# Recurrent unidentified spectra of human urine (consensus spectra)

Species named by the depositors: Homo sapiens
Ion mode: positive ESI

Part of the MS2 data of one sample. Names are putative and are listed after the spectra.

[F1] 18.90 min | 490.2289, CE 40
141.018;4  159.117;13(C12H15+)  163.076;1  177.128;100(C12H17O+)  206.118;1  279.159;12(C16H23O4+)
[F2] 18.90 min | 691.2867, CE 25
167.062;2  178.230;3  269.107;12  286.006;2  287.117;21(C8H17F2N4O5+)  303.074;3  329.128;4  353.776;2  363.652;2  367.108;2  385.118;5(C9H20F3N4O9+)  427.128;13(C11H22F3N4O10+)  445.139;100(C11H24F3N4O11+)  463.150;16(C11H26F3N4O12+)  482.019;2  497.243;9  514.420;2  620.694;2
[F3] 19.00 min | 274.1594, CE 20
105.070;10(C8H9+)  113.060;3  121.029;2  130.050;3  170.096;2  189.055;5  196.112;96(C14H14N+ (C6H6 lost))  203.070;2  211.188;4  214.918;4  223.904;2  228.030;2  232.928;6  250.939;2  251.096;5  251.900;4  272.059;2  274.159;100(precursor)
[F4] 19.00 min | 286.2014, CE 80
51.940;6  55.054;17(C4H7+)  56.965;19  57.034;10(C3H5O+)  60.081;8(C3H10N+)  84.081;6(C5H10N+)  84.960;5  85.029;100(C4H5O2+)  91.054;9(C7H7+)  95.049;5(C6H7O+)  115.054;10(C9H7+)  116.966;6  117.070;37(C9H9+)  128.062;6  141.070;6(C11H9+)  153.018;12  203.034;9  229.049;6
[F5] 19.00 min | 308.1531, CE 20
67.054;6(C5H7+)  81.070;21(C6H9+)  85.029;8(C4H5O2+)  119.086;6(C9H11+)  122.027;4(C3H8NO2S+)  123.117;100(C9H15+)  141.128;81(C9H17O+)  147.081;3  165.091;4  187.133;5(C10H19O3+)  244.137;2  245.121;3  249.111;10  267.091;2  285.101;5  290.108;2  291.126;16(C13H23O5S+ (NH3 lost))  308.152;10(precursor)
[F6] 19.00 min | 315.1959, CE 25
144.992;4  145.065;4(C10H9O+)  147.081;4(C10H11O+)  149.060;5(C9H9O2+)  163.003;3  187.075;3  187.112;100(C13H15O+)  199.112;7(C14H15O+)  211.042;4  213.128;4  227.143;5(C16H19O+ (C4H8O2 lost))  232.928;5  251.899;6  255.031;9  269.190;17(C19H25O+ (CH2O2 lost))  293.071;4  309.901;3  315.196;67(precursor)
[F7] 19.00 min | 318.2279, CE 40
55.054;3  56.965;2  60.081;7(C3H10N+)  69.070;2  81.070;4(C6H9+)  84.081;3  84.960;3  85.029;100(C4H5O2+)  93.070;2  97.101;4(C7H13+)  103.039;3  119.086;3  139.112;3  144.102;6(C7H14NO2+)  154.029;3  163.018;3  249.057;3  295.093;3
[F8] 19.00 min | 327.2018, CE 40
81.070;3  87.044;3  89.060;100(C4H9O2+ (*CCOCCO))  98.984;6  131.049;6(C9H7O+)  133.086;9(C6H13O3+ (*CCOCCOCCO))  137.060;3  149.060;3  159.117;5(C12H15+)  178.228;4  191.064;8  241.111;9  242.115;11  259.122;3  260.125;3  267.090;4  268.094;3  286.105;3
[F9] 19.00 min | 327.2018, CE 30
81.070;1  87.044;3  89.060;100(C4H9O2+ (*CCOCCO))  98.984;3  117.070;3  119.086;2  133.086;29(C6H13O3+ (*CCOCCOCCO))  141.025;10  159.117;43(C12H15+)  160.121;2  161.060;2  177.128;4(C12H17O+)  253.123;2  263.112;2  280.906;2  281.066;34  281.124;3  282.068;3
[F10] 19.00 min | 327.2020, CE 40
81.070;2  87.044;4(C4H7O2+)  89.060;100(C4H9O2+ (*CCOCCO))  93.070;2  95.086;2  98.984;6  105.070;2  117.070;3  133.086;9(C6H13O3+ (*CCOCCOCCO))  141.025;3  149.060;3  159.117;11(C12H15+)  233.036;3  241.112;5  242.115;5  252.911;2  280.906;3  281.066;7
[F11] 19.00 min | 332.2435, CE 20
60.081;34(C3H10N+)  85.029;100(C4H5O2+)  86.032;27  103.039;7(C4H7O3+)  135.117;25(C10H15+)  136.120;25  153.128;49(C10H17O+)  154.131;67  171.138;37(C10H19O2+)  172.141;43  178.227;9  251.899;14  255.159;25(C14H23O4+ (C3H11NO lost))  256.163;87  268.872;6  269.872;8  269.910;5  309.901;11
[F12] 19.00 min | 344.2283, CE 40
81.070;4(C6H9+)  85.029;19(C4H5O2+)  89.060;100(C4H9O2+ (*CCOCCO))  93.070;2  107.086;2  117.070;5(C9H9+)  119.086;3  123.117;2  133.086;20(C6H13O3+ (*CCOCCOCCO))  134.097;3  137.133;3  159.117;15(C12H15+)  216.078;2  233.085;10  234.089;15  236.105;3  251.096;2  252.100;4

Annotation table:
F1 (490.2289): Ion C22H36NO11+, likely [M+NH4]+ of C22H32O11; structure open.
F2 (691.2867): Level 4: C23H46F3N4O16+.
F3 (274.1594): Ion C20H20N+, likely [M+H]+ of C20H19N; structure open.
Candidates for C20H19N [M+H]+, with the chance of each: N-phenyl-2-(1-phenylethyl)aniline, CC(c1ccccc1)c1ccccc1Nc1ccccc1: 0.40; CC(c1ccccc1)c1cccc(-c2ccccc2)c1N (in silico): 0.07; none of these: 0.53
F4 (286.2014): The ion is C15H28NO4+. Likely class: Fatty Acyls. (p = 1.00)
F5 (308.1531): The ion is C13H26NO5S+.
F6 (315.1959): The ion is C20H27O3+. Likely class: Prenol lipids.
F7 (318.2279): Lipid: CAR 9:0;O (C16H31NO5, [M+H]+). Only the carbons, unsaturation and extra oxygens of the chain are known.
F8 (327.2018): Best structure, with high confidence: heptaethylene glycol, OCCOCCOCCOCCOCCOCCOCCO (C14H30O8, [M+H]+). Likely class: Organooxygen compounds.
Candidates for C14H30O8 [M+H]+, with the chance of each: heptaethylene glycol, OCCOCCOCCOCCOCCOCCOCCO: 1.00; none of these: 0.00
F9 (327.2018): Best structure, with high confidence: heptaethylene glycol, OCCOCCOCCOCCOCCOCCOCCO (C14H30O8, [M+H]+). Likely class: Organooxygen compounds. (p = 1.00).
Candidates for C14H30O8 [M+H]+, with the chance of each: heptaethylene glycol, OCCOCCOCCOCCOCCOCCOCCO: 1.00; none of these: 0.00
F10 (327.2020): Best structure, with high confidence: heptaethylene glycol, OCCOCCOCCOCCOCCOCCOCCO (C14H30O8, [M+H]+). Likely class: Organooxygen compounds. (p = 0.96).
Candidates for C14H30O8 [M+H]+, with the chance of each: heptaethylene glycol, OCCOCCOCCOCCOCCOCCOCCO: 0.96; none of these: 0.04
F11 (332.2435): Lipid: CAR 10:0;O (C17H33NO5, [M+H]+). Only the carbons, unsaturation and extra oxygens of the chain are known.
F12 (344.2283): Best structure, with high confidence: heptaethylene glycol, OCCOCCOCCOCCOCCOCCOCCO (C14H30O8, [M+NH4]+). (p = 1.00).
Candidates for C14H30O8 [M+NH4]+, with the chance of each: heptaethylene glycol, OCCOCCOCCOCCOCCOCCOCCO: 1.00; none of these: 0.00
